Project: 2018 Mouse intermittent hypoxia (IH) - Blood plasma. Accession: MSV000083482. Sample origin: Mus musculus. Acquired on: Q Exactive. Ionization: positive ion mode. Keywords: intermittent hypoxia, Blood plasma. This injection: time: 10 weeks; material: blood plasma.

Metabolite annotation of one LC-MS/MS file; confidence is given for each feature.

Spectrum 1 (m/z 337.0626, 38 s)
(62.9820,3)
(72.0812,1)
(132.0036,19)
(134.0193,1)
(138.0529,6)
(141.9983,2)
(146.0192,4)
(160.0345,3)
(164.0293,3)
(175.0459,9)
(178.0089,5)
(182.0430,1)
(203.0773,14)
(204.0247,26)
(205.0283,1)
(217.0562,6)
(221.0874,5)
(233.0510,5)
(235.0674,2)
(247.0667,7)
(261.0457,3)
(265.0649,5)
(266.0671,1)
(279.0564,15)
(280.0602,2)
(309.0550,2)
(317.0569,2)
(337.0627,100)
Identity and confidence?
No confident match or formula.

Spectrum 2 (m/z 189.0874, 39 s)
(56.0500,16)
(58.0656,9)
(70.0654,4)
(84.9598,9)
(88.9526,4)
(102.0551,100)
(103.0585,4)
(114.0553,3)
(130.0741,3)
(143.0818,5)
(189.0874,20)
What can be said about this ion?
Ion formula C7H13N2O4+; adduct and structure open. Possibly formed in the source. Estimated probability 1.00.
Fragment ions: 189.0874 C7H13N2O4+ (precursor); 143.0818 C6H11N2O2+ loss of CH2O2; 102.0551 C4H8NO2+ loss of C3H5NO2; 58.0656 C3H8N+; 56.0500 C3H6N+

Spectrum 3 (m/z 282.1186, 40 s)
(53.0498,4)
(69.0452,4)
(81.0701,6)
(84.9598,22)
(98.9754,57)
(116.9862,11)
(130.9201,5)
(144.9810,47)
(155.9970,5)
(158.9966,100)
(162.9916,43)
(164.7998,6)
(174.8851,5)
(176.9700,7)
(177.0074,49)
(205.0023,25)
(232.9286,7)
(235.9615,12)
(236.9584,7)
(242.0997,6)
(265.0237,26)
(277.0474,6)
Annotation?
No annotation.

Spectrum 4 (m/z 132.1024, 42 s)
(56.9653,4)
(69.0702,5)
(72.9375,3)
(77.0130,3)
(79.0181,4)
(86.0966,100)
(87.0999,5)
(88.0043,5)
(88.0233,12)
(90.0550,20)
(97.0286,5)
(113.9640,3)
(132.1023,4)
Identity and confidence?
C6H14NO2+; most likely C6H13NO2 as [M+H]+. No structure assigned. Class: Carboxylic acids and derivatives. Estimated probability 0.95.
Chance of each structure for C6H13NO2 [M+H]+: 0.48 Leucine, CC(C)CC(N)C(=O)O; 0.08 Isoleucine, CCC(C)C(N)C(=O)O; 0.03 Norleucine, CCCCC(N)C(=O)O; 0.41 other
Fragment ions: 132.1023 C6H14NO2+ (precursor); 90.0550 C3H8NO2+ loss of C3H6; 86.0966 C5H12N+ loss of CH2O2; 69.0702 C5H9+ loss of CH5NO2

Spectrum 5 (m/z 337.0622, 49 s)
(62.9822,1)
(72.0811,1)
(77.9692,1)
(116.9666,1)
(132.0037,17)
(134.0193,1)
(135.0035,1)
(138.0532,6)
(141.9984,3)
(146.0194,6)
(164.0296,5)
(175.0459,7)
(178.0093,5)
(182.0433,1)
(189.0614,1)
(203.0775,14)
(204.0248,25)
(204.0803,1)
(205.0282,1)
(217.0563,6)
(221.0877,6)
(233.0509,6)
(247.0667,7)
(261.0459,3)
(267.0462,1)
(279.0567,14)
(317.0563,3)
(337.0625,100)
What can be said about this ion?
Unknown.

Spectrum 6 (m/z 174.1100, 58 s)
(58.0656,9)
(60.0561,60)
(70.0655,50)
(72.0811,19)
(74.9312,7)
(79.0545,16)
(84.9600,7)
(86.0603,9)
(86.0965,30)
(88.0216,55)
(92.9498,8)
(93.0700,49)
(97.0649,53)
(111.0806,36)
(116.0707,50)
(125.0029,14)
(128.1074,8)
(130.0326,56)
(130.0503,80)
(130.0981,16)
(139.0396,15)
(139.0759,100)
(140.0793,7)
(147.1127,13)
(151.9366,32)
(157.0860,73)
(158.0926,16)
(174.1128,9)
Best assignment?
Ion formula C8H16NO3+; adduct and structure open. Estimated probability 0.92.
Fragment ions: 174.1128 C8H16NO3+ (precursor); 157.0860 C8H13O3+ loss of NH3; 139.0759 C8H11O2+ loss of H2O + NH3; 130.0503 C5H8NO3+ loss of C3H8; 128.1074 C7H14NO+ loss of CH2O2; 116.0707 C5H10NO2+ loss of C3H6O; 111.0806 C7H11O+ loss of CH5NO2; 97.0649 C6H9O+ loss of C2H7NO2; 93.0700 C7H9+ loss of CH7NO3; 86.0965 C5H12N+ loss of C3H4O3; 86.0603 C4H8NO+ loss of C4H8O2; 79.0545 C6H7+ loss of C2H9NO3; 72.0811 C4H10N+; 70.0655 C4H8N+; 58.0656 C3H8N+

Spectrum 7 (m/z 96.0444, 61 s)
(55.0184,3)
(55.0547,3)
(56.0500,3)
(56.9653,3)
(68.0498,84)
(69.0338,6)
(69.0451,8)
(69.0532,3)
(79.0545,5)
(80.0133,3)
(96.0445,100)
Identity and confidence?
Ion formula C5H6NO+; adduct and structure open. Estimated probability 0.99.
Fragment ions: 96.0445 C5H6NO+ (precursor); 69.0338 C4H5O+ loss of HCN; 68.0498 C4H6N+ loss of CO

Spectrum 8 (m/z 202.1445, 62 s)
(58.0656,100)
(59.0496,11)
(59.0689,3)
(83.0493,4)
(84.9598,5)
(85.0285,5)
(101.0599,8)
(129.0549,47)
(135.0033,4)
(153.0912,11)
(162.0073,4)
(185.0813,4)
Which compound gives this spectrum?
Ion formula C10H20NO3+; adduct and structure open. Estimated probability 0.99.
Fragment ions: 153.0912 C9H13O2+ loss of CH7NO; 129.0549 C6H9O3+ loss of C4H11N; 101.0599 C5H9O2+; 85.0285 C4H5O2+; 83.0493 C5H7O+; 59.0496 C3H7O+; 58.0656 C3H8N+
